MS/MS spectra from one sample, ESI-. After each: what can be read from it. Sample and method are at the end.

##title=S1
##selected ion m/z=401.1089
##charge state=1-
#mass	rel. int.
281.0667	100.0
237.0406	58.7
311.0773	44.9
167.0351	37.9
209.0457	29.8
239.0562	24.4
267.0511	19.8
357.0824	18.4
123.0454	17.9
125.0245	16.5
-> Composition C17H21O11-; not identified further. CE 27.5.
Annotated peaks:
  m/z 123.0454 C7H7O2-
  m/z 125.0245 C6H5O3-
  m/z 167.0351 C8H7O4-
  m/z 209.0457 C10H9O5-
  m/z 237.0406 C11H9O6-
  m/z 239.0562 C11H11O6-
  m/z 267.0511 C12H11O7-
  m/z 281.0667 C13H13O7-
  m/z 311.0773 C14H15O8- (loss of C3H6O3)
  m/z 357.0824 C15H17O10- (loss of C2H4O)

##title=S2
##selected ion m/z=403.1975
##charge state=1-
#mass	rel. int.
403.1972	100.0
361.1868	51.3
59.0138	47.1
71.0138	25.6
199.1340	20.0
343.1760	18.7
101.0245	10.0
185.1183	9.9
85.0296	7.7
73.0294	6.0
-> Composition C19H31O9-; not identified further. CE 27.5.
Annotated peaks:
  m/z 59.0138 C2H3O2-
  m/z 71.0138 C3H3O2-
  m/z 73.0294 C3H5O2-
  m/z 85.0296 C4H5O2-
  m/z 101.0245 C4H5O3-
  m/z 185.1183 C10H17O3-
  m/z 199.1340 C11H19O3-
  m/z 343.1760 C17H27O7- (loss of C2H4O2)
  m/z 361.1868 C17H29O8- (loss of C2H2O)
  m/z 403.1972 precursor

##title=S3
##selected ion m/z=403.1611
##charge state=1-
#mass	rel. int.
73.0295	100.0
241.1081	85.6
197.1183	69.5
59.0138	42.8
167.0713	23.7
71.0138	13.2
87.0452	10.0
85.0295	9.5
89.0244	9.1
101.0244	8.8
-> Composition C18H27O10-; not identified further. CE 27.5.
Annotated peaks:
  m/z 59.0138 C2H3O2-
  m/z 71.0138 C3H3O2-
  m/z 73.0295 C3H5O2-
  m/z 85.0295 C4H5O2-
  m/z 87.0452 C4H7O2-
  m/z 89.0244 C3H5O3-
  m/z 101.0244 C4H5O3-
  m/z 167.0713 C9H11O3-
  m/z 197.1183 C11H17O3-
  m/z 241.1081 C12H17O5-

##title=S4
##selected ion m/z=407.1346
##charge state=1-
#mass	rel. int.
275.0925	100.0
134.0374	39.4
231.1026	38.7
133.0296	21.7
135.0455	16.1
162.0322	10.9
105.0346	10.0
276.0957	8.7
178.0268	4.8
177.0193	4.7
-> Ion formula probably C20H23O9-. CE 27.5.
Annotated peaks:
  m/z 105.0346 C7H5O-
  m/z 133.0296 C8H5O2-
  m/z 134.0374 C8H6O2-•
  m/z 135.0455 C8H7O2-
  m/z 162.0322 C9H6O3-•
  m/z 177.0193 C9H5O4-
  m/z 231.1026 C14H15O3-
  m/z 275.0925 C15H15O5-

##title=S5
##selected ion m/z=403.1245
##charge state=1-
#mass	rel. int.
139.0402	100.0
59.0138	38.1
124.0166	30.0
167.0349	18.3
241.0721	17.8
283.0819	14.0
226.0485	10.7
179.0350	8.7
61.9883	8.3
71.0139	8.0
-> C17H23O11-; most likely C17H24O11 as [M-H]-. No structure assigned. CE 27.5.
Annotated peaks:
  m/z 59.0138 C2H3O2-
  m/z 71.0139 C3H3O2-
  m/z 124.0166 C6H4O3-•
  m/z 139.0402 C7H7O3-
  m/z 167.0349 C8H7O4-
  m/z 179.0350 C9H7O4-
  m/z 226.0485 C10H10O6-•
  m/z 241.0721 C11H13O6-

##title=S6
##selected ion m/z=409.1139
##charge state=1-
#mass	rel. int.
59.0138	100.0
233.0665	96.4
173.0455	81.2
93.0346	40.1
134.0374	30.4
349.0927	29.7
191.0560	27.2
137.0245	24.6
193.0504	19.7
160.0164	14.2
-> Composition C19H21O10-; not identified further. CE 27.5.
Annotated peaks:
  m/z 59.0138 C2H3O2-
  m/z 93.0346 C6H5O-
  m/z 134.0374 C8H6O2-•
  m/z 137.0245 C7H5O3-
  m/z 173.0455 C7H9O5-
  m/z 191.0560 C7H11O6-
  m/z 193.0504 C10H9O4-
  m/z 233.0665 C9H13O7-
  m/z 349.0927 C17H17O8- (loss of C2H4O2)

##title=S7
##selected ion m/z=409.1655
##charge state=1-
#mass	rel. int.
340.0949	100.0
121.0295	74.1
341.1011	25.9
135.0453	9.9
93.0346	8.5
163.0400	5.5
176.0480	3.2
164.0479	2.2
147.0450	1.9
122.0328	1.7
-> C24H25O6-; most likely C24H26O6 as [M-H]-. No structure assigned. Likely class: Furanoid lignans. CE 27.5.
Annotated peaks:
  m/z 93.0346 C6H5O-
  m/z 121.0295 C7H5O2-
  m/z 135.0453 C8H7O2-
  m/z 163.0400 C9H7O3-
  m/z 340.0949 C19H16O6-•
Ranked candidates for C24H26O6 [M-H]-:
  CC(C)=CCOc1ccc(C2OCC3C(c4ccc5c(c4)OCO5)OCC23)cc1O (in silico): 13%
  other: 87%

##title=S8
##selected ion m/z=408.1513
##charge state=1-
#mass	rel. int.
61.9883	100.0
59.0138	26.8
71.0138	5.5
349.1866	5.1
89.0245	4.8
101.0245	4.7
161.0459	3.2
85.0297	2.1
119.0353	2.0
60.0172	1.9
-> Level 4: C16H26NO11-. CE 27.5.
Annotated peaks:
  m/z 59.0138 C2H3O2-
  m/z 71.0138 C3H3O2-
  m/z 89.0245 C3H5O3-
  m/z 101.0245 C4H5O3-

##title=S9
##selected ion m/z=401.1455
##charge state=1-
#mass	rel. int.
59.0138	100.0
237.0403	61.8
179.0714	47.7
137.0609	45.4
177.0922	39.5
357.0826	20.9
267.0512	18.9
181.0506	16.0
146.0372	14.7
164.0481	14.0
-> C18H25O10-; most likely C18H26O10 as [M-H]-. No structure assigned. CE 27.5.
Annotated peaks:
  m/z 59.0138 C2H3O2-
  m/z 137.0609 C8H9O2-
  m/z 146.0372 C9H6O2-•
  m/z 164.0481 C9H8O3-•
  m/z 177.0922 C11H13O2-
  m/z 179.0714 C10H11O3-
  m/z 181.0506 C9H9O4-
  m/z 237.0403 C11H9O6-
  m/z 267.0512 C12H11O7-
  m/z 357.0826 C15H17O10- (loss of C3H8)

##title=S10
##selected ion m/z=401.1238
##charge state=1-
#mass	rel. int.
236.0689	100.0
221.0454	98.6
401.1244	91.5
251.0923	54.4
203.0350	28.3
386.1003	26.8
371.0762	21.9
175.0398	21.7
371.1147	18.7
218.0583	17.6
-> Composition C21H21O8-; not identified further. Likely class: Furanoid lignans. CE 27.5.
Annotated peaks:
  m/z 175.0398 C10H7O3-
  m/z 203.0350 C11H7O4-
  m/z 218.0583 C12H10O4-•
  m/z 221.0454 C11H9O5-
  m/z 236.0689 C12H12O5-•
  m/z 251.0923 C13H15O5-
  m/z 371.1147 C20H19O7- (loss of CH2O)
  m/z 401.1244 precursor

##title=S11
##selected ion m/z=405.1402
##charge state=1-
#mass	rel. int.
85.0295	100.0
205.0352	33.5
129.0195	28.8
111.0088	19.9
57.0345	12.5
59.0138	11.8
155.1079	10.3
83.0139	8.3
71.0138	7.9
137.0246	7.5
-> Composition C17H25O11-; not identified further. CE 27.5.
Annotated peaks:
  m/z 57.0345 C3H5O-
  m/z 59.0138 C2H3O2-
  m/z 71.0138 C3H3O2-
  m/z 83.0139 C4H3O2-
  m/z 85.0295 C4H5O2-
  m/z 111.0088 C5H3O3-
  m/z 129.0195 C5H5O4-
  m/z 137.0246 C7H5O3-
  m/z 155.1079 C9H15O2-
  m/z 205.0352 C7H9O7-

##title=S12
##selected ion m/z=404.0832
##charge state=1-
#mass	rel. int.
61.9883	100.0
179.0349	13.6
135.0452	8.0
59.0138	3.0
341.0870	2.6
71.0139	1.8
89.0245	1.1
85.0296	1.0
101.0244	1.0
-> The ion is best explained as C15H18NO12-. CE 27.5.
Annotated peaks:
  m/z 135.0452 C8H7O2-
  m/z 179.0349 C9H7O4-

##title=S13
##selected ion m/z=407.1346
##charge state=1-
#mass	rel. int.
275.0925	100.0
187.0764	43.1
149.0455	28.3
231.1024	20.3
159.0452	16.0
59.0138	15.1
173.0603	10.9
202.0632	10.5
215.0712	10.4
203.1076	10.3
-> C20H23O9-; most likely C20H24O9 as [M-H]-. No structure assigned. CE 27.5.
Annotated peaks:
  m/z 59.0138 C2H3O2-
  m/z 149.0455 C5H9O5-
  m/z 159.0452 C10H7O2-
  m/z 173.0603 C11H9O2-
  m/z 187.0764 C12H11O2-
  m/z 202.0632 C12H10O3-•
  m/z 203.1076 C13H15O2-
  m/z 215.0712 C13H11O3-
  m/z 231.1024 C14H15O3-
  m/z 275.0925 C15H15O5-

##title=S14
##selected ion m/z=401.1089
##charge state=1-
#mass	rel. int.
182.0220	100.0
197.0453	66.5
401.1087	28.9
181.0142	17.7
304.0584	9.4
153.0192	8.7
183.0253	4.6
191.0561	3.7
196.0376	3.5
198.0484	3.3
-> Composition C17H21O11-; not identified further. CE 27.5.
Annotated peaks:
  m/z 153.0192 C7H5O4-
  m/z 181.0142 C8H5O5-
  m/z 182.0220 C8H6O5-•
  m/z 197.0453 C9H9O5-
  m/z 401.1087 precursor

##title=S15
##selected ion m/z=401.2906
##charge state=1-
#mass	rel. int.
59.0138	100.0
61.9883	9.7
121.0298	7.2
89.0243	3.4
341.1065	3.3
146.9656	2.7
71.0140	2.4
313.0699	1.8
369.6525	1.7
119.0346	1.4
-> Composition C22H41O6-; not identified further. CE 27.5.
Annotated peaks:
  m/z 59.0138 C2H3O2-
  m/z 121.0298 C7H5O2-

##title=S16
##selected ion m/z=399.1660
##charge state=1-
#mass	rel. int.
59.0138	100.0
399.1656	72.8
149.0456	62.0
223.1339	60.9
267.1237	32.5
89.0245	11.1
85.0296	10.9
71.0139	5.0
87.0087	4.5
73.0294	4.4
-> C19H27O9-; most likely C19H28O9 as [M-H]-. No structure assigned. CE 27.5.
Annotated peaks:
  m/z 59.0138 C2H3O2-
  m/z 71.0139 C3H3O2-
  m/z 73.0294 C3H5O2-
  m/z 85.0296 C4H5O2-
  m/z 87.0087 C3H3O3-
  m/z 89.0245 C3H5O3-
  m/z 149.0456 C5H9O5-
  m/z 223.1339 C13H19O3-
  m/z 267.1237 C14H19O5-
  m/z 399.1656 precursor

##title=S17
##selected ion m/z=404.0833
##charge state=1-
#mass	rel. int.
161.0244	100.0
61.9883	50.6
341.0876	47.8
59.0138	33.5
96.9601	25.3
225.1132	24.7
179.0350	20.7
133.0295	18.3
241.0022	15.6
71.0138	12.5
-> Ion formula probably C15H18NO12-. CE 27.5.
Annotated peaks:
  m/z 59.0138 C2H3O2-
  m/z 71.0138 C3H3O2-
  m/z 133.0295 C8H5O2-
  m/z 161.0244 C9H5O3-
  m/z 179.0350 C9H7O4-
  m/z 225.1132 C12H17O4-

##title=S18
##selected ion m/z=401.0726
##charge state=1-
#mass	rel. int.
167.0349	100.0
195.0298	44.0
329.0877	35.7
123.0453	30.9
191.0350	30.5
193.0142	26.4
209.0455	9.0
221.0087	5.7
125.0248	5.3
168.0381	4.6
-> Ion formula probably C16H17O12-. CE 27.5.
Annotated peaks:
  m/z 123.0453 C7H7O2-
  m/z 125.0248 C6H5O3-
  m/z 167.0349 C8H7O4-
  m/z 191.0350 C10H7O4-
  m/z 193.0142 C9H5O5-
  m/z 195.0298 C9H7O5-
  m/z 209.0455 C10H9O5-
  m/z 329.0877 C14H17O9- (loss of C2O3)

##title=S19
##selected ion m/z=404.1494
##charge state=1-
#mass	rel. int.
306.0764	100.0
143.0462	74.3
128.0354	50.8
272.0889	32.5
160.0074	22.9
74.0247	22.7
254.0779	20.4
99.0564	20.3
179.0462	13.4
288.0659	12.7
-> C16H26N3O7S-; most likely C16H27N3O7S as [M-H]-. No structure assigned. Likely class: Carboxylic acids and derivatives. CE 27.5.
Annotated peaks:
  m/z 74.0247 C2H4NO2-
  m/z 99.0564 C4H7N2O-
  m/z 128.0354 C5H6NO3-
  m/z 143.0462 C5H7N2O3-
  m/z 160.0074 C5H6NO3S-
  m/z 179.0462 C8H7N2O3-
  m/z 272.0889 C10H14N3O6-
  m/z 288.0659 C10H14N3O5S-
  m/z 306.0764 C10H16N3O6S- (loss of C6H10O)
Ranked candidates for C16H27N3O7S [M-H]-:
  CCCC(CC=O)SCC(NC(=O)CCC(N)C(=O)O)C(=O)NCC(=O)O: 20%
  other: 80%

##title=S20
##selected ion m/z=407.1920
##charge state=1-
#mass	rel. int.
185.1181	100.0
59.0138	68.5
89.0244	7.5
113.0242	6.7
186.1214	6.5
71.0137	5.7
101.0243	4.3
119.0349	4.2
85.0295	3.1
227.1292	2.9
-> Composition C18H31O10-; not identified further. CE 27.5.
Annotated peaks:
  m/z 59.0138 C2H3O2-
  m/z 71.0137 C3H3O2-
  m/z 89.0244 C3H5O3-
  m/z 101.0243 C4H5O3-
  m/z 113.0242 C5H5O3-
  m/z 119.0349 C4H7O4-
  m/z 185.1181 C10H17O3-

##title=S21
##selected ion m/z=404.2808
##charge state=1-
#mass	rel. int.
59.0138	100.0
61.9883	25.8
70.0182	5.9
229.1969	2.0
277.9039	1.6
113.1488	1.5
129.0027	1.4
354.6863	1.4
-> Ion formula probably C24H38NO4-. CE 27.5.
Annotated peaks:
  m/z 59.0138 C2H3O2-

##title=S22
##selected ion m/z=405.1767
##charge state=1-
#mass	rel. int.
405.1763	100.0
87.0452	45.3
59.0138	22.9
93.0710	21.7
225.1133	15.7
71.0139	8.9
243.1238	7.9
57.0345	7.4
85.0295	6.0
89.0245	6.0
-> C18H29O10-; most likely C18H30O10 as [M-H]-. No structure assigned. CE 27.5.
Annotated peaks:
  m/z 57.0345 C3H5O-
  m/z 59.0138 C2H3O2-
  m/z 71.0139 C3H3O2-
  m/z 85.0295 C4H5O2-
  m/z 87.0452 C4H7O2-
  m/z 89.0245 C3H5O3-
  m/z 93.0710 C7H9-
  m/z 225.1133 C12H17O4-
  m/z 243.1238 C12H19O5-
  m/z 405.1763 precursor

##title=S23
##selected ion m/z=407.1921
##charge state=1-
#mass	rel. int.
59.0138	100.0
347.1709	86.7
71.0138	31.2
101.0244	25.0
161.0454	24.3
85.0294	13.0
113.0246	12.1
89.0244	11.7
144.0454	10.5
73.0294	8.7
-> Level 3: related to the [M+CH3COO]- ion of a known compound, CC(O)C=CC1C(C)C(OC2OC(CO)C(O)C(O)C2O)C(O)CC1(C)C, with -C3H6 (-42.0470 Da). Likely C16H28O8, observed as [M+CH3COO]-. The formula is firmer than the structure. CE 27.5.
Annotated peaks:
  m/z 59.0138 C2H3O2-
  m/z 71.0138 C3H3O2-
  m/z 73.0294 C3H5O2-
  m/z 85.0294 C4H5O2-
  m/z 89.0244 C3H5O3-
  m/z 101.0244 C4H5O3-
  m/z 113.0246 C5H5O3-
  m/z 161.0454 C6H9O5-
  m/z 347.1709 C16H27O8- (loss of C2H4O2)

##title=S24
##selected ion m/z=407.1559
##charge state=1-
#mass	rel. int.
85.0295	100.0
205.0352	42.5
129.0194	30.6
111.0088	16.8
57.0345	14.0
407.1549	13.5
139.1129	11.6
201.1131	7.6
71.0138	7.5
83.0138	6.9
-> C17H27O11-; most likely C17H28O11 as [M-H]-. No structure assigned. CE 27.5.
Annotated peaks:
  m/z 57.0345 C3H5O-
  m/z 71.0138 C3H3O2-
  m/z 83.0138 C4H3O2-
  m/z 85.0295 C4H5O2-
  m/z 111.0088 C5H3O3-
  m/z 129.0194 C5H5O4-
  m/z 139.1129 C9H15O-
  m/z 201.1131 C10H17O4-
  m/z 205.0352 C7H9O7-
  m/z 407.1549 precursor

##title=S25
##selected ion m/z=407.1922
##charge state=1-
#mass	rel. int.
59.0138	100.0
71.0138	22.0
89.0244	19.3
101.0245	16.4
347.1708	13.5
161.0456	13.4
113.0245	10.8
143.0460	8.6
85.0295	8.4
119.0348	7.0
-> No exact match. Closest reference: 2-(hydroxymethyl)-6-[[(1R,4S)-2,2,4-trimethyl-3-oxabicyclo[2.2.2]octan-5-yl]oxy]oxane-3,4,5-triol, CC1(C)OC2(C)CCC1CC2OC1OC(CO)C(O)C(O)C1O ([M+CH3COO]- 391.1974), shifted by +15.9949 (+O). Formula C16H28O8, [M+CH3COO]-. Treat the relationship as a lead only. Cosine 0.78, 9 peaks. CE 27.5.
Annotated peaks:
  m/z 59.0138 C2H3O2-
  m/z 71.0138 C3H3O2-
  m/z 85.0295 C4H5O2-
  m/z 89.0244 C3H5O3-
  m/z 101.0245 C4H5O3-
  m/z 113.0245 C5H5O3-
  m/z 161.0456 C6H9O5-
  m/z 347.1708 C16H27O8- (loss of C2H4O2)

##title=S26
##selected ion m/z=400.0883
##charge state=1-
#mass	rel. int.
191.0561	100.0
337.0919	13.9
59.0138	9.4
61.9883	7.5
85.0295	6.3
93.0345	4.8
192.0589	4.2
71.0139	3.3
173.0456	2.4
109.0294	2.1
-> Ion formula probably C16H18NO11-. CE 27.5.
Annotated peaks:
  m/z 59.0138 C2H3O2-
  m/z 85.0295 C4H5O2-
  m/z 93.0345 C6H5O-
  m/z 191.0561 C7H11O6-

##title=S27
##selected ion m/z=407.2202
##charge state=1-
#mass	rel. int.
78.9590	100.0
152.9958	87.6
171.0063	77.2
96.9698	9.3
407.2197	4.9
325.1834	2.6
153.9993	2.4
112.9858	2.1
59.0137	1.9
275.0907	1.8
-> [M-H]- of LPA 16:1, C19H37O7P. CE 27.5.
Annotated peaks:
  m/z 78.9590 O3P-
  m/z 96.9698 H2O4P-
  m/z 152.9958 C3H6O5P-
  m/z 171.0063 C3H8O6P-
  m/z 407.2197 precursor

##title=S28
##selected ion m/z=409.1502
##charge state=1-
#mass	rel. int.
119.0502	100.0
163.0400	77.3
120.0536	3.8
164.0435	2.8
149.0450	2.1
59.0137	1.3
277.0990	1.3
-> C20H25O9-; most likely C20H26O9 as [M-H]-. No structure assigned. CE 27.5.
Annotated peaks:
  m/z 119.0502 C8H7O-
  m/z 163.0400 C9H7O3-

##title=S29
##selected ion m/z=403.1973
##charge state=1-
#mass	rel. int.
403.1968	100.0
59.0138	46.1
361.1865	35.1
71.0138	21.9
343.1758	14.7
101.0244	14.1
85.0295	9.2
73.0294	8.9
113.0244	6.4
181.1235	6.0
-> Composition C19H31O9-; not identified further. CE 27.5.
Annotated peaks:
  m/z 59.0138 C2H3O2-
  m/z 71.0138 C3H3O2-
  m/z 73.0294 C3H5O2-
  m/z 85.0295 C4H5O2-
  m/z 101.0244 C4H5O3-
  m/z 113.0244 C5H5O3-
  m/z 181.1235 C11H17O2-
  m/z 361.1865 C17H29O8- (loss of C2H2O)
  m/z 403.1968 precursor

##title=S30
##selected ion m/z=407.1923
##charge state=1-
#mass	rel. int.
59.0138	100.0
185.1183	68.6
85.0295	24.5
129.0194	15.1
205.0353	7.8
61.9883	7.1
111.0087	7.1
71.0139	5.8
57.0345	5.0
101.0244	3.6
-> Composition C18H31O10-; not identified further. CE 27.5.
Annotated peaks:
  m/z 57.0345 C3H5O-
  m/z 59.0138 C2H3O2-
  m/z 71.0139 C3H3O2-
  m/z 85.0295 C4H5O2-
  m/z 111.0087 C5H3O3-
  m/z 129.0194 C5H5O4-
  m/z 185.1183 C10H17O3-
  m/z 205.0353 C7H9O7-

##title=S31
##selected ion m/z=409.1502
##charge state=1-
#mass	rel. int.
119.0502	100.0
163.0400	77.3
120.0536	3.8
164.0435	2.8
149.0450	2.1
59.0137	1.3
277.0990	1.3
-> C20H25O9-; most likely C20H26O9 as [M-H]-. No structure assigned. CE 27.5.
Annotated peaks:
  m/z 119.0502 C8H7O-
  m/z 163.0400 C9H7O3-

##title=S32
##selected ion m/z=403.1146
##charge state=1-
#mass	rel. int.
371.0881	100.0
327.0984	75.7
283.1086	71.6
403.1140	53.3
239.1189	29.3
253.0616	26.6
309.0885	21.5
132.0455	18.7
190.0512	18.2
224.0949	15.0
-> Composition C19H19N2O8-; not identified further. CE 27.5.
Annotated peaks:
  m/z 132.0455 C8H6NO-
  m/z 190.0512 C10H8NO3-
  m/z 239.1189 C15H15N2O-
  m/z 253.0616 C14H9N2O3-
  m/z 283.1086 C16H15N2O3-
  m/z 309.0885 C17H13N2O4- (loss of C2H6O4)
  m/z 327.0984 C17H15N2O5- (loss of C2H4O3)
  m/z 371.0881 C18H15N2O7- (loss of CH4O)
  m/z 403.1140 precursor

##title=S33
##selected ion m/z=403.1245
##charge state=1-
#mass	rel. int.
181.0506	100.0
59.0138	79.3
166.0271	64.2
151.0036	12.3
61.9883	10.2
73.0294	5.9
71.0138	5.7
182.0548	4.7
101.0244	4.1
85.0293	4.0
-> Composition C17H23O11-; not identified further. CE 27.5.
Annotated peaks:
  m/z 59.0138 C2H3O2-
  m/z 71.0138 C3H3O2-
  m/z 73.0294 C3H5O2-
  m/z 85.0293 C4H5O2-
  m/z 101.0244 C4H5O3-
  m/z 166.0271 C8H6O4-•
  m/z 181.0506 C9H9O4-

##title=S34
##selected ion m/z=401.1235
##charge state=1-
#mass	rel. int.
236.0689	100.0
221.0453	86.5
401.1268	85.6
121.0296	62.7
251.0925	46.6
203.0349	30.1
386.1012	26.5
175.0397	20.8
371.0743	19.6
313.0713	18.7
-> C21H21O8-; most likely C21H22O8 as [M-H]-. No structure assigned. Likely class: Furanoid lignans. CE 27.5.
Annotated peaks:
  m/z 121.0296 C7H5O2-
  m/z 175.0397 C10H7O3-
  m/z 203.0349 C11H7O4-
  m/z 221.0453 C11H9O5-
  m/z 236.0689 C12H12O5-•
  m/z 251.0925 C13H15O5-
  m/z 386.1012 C20H18O8-•
  m/z 401.1268 precursor

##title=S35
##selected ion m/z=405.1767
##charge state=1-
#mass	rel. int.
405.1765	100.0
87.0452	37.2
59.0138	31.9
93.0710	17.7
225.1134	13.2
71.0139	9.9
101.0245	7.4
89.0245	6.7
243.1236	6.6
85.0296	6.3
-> Composition C18H29O10-; not identified further. CE 27.5.
Annotated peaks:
  m/z 59.0138 C2H3O2-
  m/z 71.0139 C3H3O2-
  m/z 85.0296 C4H5O2-
  m/z 87.0452 C4H7O2-
  m/z 89.0245 C3H5O3-
  m/z 93.0710 C7H9-
  m/z 101.0245 C4H5O3-
  m/z 225.1134 C12H17O4-
  m/z 243.1236 C12H19O5-
  m/z 405.1765 precursor

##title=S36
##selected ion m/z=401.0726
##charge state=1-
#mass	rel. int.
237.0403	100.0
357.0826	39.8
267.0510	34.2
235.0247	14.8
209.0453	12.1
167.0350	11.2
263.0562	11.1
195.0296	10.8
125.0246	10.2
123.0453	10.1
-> C16H17O12-; most likely C16H18O12 as [M-H]-. No structure assigned. CE 27.5.
Annotated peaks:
  m/z 123.0453 C7H7O2-
  m/z 125.0246 C6H5O3-
  m/z 167.0350 C8H7O4-
  m/z 195.0296 C9H7O5-
  m/z 209.0453 C10H9O5-
  m/z 235.0247 C11H7O6-
  m/z 237.0403 C11H9O6-
  m/z 263.0562 C13H11O6-
  m/z 267.0510 C12H11O7-
  m/z 357.0826 C15H17O10- (loss of CO2)

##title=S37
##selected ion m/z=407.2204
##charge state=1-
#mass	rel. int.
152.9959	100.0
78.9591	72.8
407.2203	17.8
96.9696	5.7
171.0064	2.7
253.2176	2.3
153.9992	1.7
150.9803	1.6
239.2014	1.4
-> [M-H]- of LPA 16:1, C19H37O7P. CE 27.5.
Annotated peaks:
  m/z 78.9591 O3P-
  m/z 96.9696 H2O4P-
  m/z 152.9959 C3H6O5P-
  m/z 407.2203 precursor

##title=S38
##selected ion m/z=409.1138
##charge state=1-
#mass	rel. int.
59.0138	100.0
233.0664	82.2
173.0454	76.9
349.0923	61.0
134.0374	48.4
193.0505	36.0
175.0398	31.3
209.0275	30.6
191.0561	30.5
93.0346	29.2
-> Composition C19H21O10-; not identified further. CE 27.5.
Annotated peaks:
  m/z 59.0138 C2H3O2-
  m/z 93.0346 C6H5O-
  m/z 134.0374 C8H6O2-•
  m/z 173.0454 C7H9O5-
  m/z 175.0398 C10H7O3-
  m/z 191.0561 C7H11O6-
  m/z 193.0505 C10H9O4-
  m/z 233.0664 C9H13O7-

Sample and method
Source given for the study: Zanthoxylum armatum
Acquired on: Q Exactive
Project: Reference metabolome of Zanthoxylum armatum, several tissues, redundant spectra removed
